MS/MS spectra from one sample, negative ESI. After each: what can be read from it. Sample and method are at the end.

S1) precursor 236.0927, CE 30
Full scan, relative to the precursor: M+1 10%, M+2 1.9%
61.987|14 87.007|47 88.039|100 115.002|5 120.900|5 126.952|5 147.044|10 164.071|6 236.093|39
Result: Composition C12H14NO4-; not identified further. Class: Carboxylic acids and derivatives. Eluted at 6.8 min.
Annotated peaks: 236.093 = C12H14NO4- precursor | 164.071 = C9H10NO2- loss of C3H4O2 | 147.044 = C9H7O2- loss of C3H7NO2 | 115.002 = C4H3O4- | 88.039 = C3H6NO2- | 87.007 = C3H3O3-

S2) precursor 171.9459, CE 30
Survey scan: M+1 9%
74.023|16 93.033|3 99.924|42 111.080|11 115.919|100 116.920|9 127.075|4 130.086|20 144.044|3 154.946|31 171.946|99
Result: Unknown. Eluted at 7.1 min.

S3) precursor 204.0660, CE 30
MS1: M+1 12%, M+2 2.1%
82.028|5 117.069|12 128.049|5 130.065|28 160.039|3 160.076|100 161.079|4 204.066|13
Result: C11H10NO3-; most likely C11H11NO3 as [M-H]-. No structure assigned. Eluted at 7.4 min.
Annotated peaks: 204.066 = C11H10NO3- precursor | 160.076 = C10H10NO- loss of CO2 | 130.065 = C9H8N- loss of C2H2O3 | 128.049 = C9H6N- loss of C2H4O3 | 117.069 = C9H9- loss of C2HNO3 | 82.028 = C4H4NO-
Candidates for C11H11NO3 [M-H]-, with the chance of each: N-Cinnamoylglycine, O=C(O)CNC(=O)C=Cc1ccccc1: 48% | none of these: 52%

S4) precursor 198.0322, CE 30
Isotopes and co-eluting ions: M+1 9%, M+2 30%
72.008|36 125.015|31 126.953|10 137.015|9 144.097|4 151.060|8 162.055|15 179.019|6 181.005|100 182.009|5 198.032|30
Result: Composition C9H9ClNO2-; not identified further. Class: Carboxylic acids and derivatives. Eluted at 6.8 min.
Annotated peaks: 198.032 = C9H9ClNO2- precursor | 181.005 = C9H6ClO2- loss of NH3 | 162.055 = C9H8NO2- loss of HCl | 137.015 = C8H6Cl- loss of CH3NO2 | 125.015 = C7H6Cl- loss of C2H3NO2 | 72.008 = C2H2NO2-

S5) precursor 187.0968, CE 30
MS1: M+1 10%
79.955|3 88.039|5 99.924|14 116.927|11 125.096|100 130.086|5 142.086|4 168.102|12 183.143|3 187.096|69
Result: C9H15O4-; most likely C9H16O4 as [M-H]-. No structure assigned. Eluted at 7.1 min.
Annotated peaks: 187.096 = C9H15O4- precursor | 125.096 = C8H13O- loss of CH2O3
Candidates for C9H16O4 [M-H]-, with the chance of each: Azelaic acid, O=C(O)CCCCCCCC(=O)O: 14% | 3,4-dimethylheptanedioic acid, CC(CCC(=O)O)C(C)CC(=O)O: 14% | 3-ethylheptanedioic acid, CCC(CCCC(=O)O)CC(=O)O: 14% | 2,4-Dimethylpimelic acid, CC(CCC(=O)O)CC(C)C(=O)O: 5% | none of these: 53%

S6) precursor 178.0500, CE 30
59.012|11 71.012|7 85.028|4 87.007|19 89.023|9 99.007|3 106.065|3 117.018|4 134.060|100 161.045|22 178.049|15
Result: Not annotated. Eluted at 7.2 min.

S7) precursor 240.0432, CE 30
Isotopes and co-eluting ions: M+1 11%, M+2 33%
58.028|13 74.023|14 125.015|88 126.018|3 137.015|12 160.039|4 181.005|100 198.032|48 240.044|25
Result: C11H11ClNO3-; most likely C11H12ClNO3 as [M-H]-. No structure assigned. Class: Carboxylic acids and derivatives. Eluted at 7.2 min.
Annotated peaks: 198.032 = C9H9ClNO2- loss of C2H2O | 181.005 = C9H6ClO2- loss of C2H5NO | 137.015 = C8H6Cl- | 125.015 = C7H6Cl- | 74.023 = C2H4NO2- | 58.028 = C2H4NO-
Candidates for C11H12ClNO3 [M-H]-, with the chance of each: N-acetyl-4-chlorophenylalanine, CC(=O)NC(Cc1ccc(Cl)cc1)C(=O)O: 17% | 2-acetamido-3-(2-chlorophenyl)propanoic acid, CC(=O)NC(Cc1ccccc1Cl)C(=O)O: 14% | 2-acetamido-3-(3-chlorophenyl)propanoic acid, CC(=O)NC(Cc1cccc(Cl)c1)C(=O)O: 4% | none of these: 65%

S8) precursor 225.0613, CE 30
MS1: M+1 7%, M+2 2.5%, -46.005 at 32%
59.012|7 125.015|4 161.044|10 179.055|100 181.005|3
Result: Composition C7H13O8-; not identified further. Eluted at 7.1 min.
Annotated peaks: 179.055 = C6H11O6- loss of CH2O2 | 161.044 = C6H9O5- loss of CH2O2 + H2O | 59.012 = C2H3O2-

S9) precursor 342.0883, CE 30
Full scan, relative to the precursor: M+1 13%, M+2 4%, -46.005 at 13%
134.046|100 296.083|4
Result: Composition C12H16N5O5S-; not identified further. Eluted at 7.4 min.

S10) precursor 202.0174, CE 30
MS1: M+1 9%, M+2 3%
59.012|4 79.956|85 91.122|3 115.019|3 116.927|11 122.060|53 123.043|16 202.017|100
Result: C7H8NO4S-; most likely C7H9NO4S as [M-H]-. No structure assigned. Eluted at 6.9 min.
Annotated peaks: 202.017 = C7H8NO4S- precursor | 123.043 = C7H7O2- loss of HNO2S | 122.060 = C7H8NO- loss of SO3 | 59.012 = C2H3O2-
Candidates for C7H9NO4S [M-H]-, with the chance of each: NCc1cccc(OS(=O)(=O)O)c1 (in silico): 7% | 2-amino-p-cresol sulfate, Cc1ccc(OS(=O)(=O)O)cc1N: 4% | none of these: 89%

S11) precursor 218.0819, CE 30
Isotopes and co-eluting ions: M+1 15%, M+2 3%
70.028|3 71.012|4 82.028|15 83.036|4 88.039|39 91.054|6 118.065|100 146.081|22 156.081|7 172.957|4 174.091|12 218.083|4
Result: C12H12NO3-; most likely C12H13NO3 as [M-H]-. No structure assigned. Eluted at 6.8 min.
Annotated peaks: 174.091 = C11H12NO- loss of CO2 | 156.081 = C11H10N- loss of CH2O3 | 118.065 = C8H8N- | 91.054 = C7H7- | 88.039 = C3H6NO2- | 82.028 = C4H4NO-

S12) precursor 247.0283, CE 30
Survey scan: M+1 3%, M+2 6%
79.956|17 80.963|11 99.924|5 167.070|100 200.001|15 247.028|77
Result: C9H11O6S-; most likely C9H12O6S as [M-H]-. No structure assigned. Eluted at 6.8 min.
Annotated peaks: 247.028 = C9H11O6S- precursor | 167.070 = C9H11O3- loss of SO3 | 80.963 = HO3S-

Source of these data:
Organism: Mus musculus
Mass spectrometer: Thermo Q Exactive Orbitrap
Method: negative mode
Treatment: unilateral ischemia-reperfusion (UIR)
Strain: C57BL/6
Material: kidney
Time: day 21 after surgery
Run details: surgery: UIR
Project: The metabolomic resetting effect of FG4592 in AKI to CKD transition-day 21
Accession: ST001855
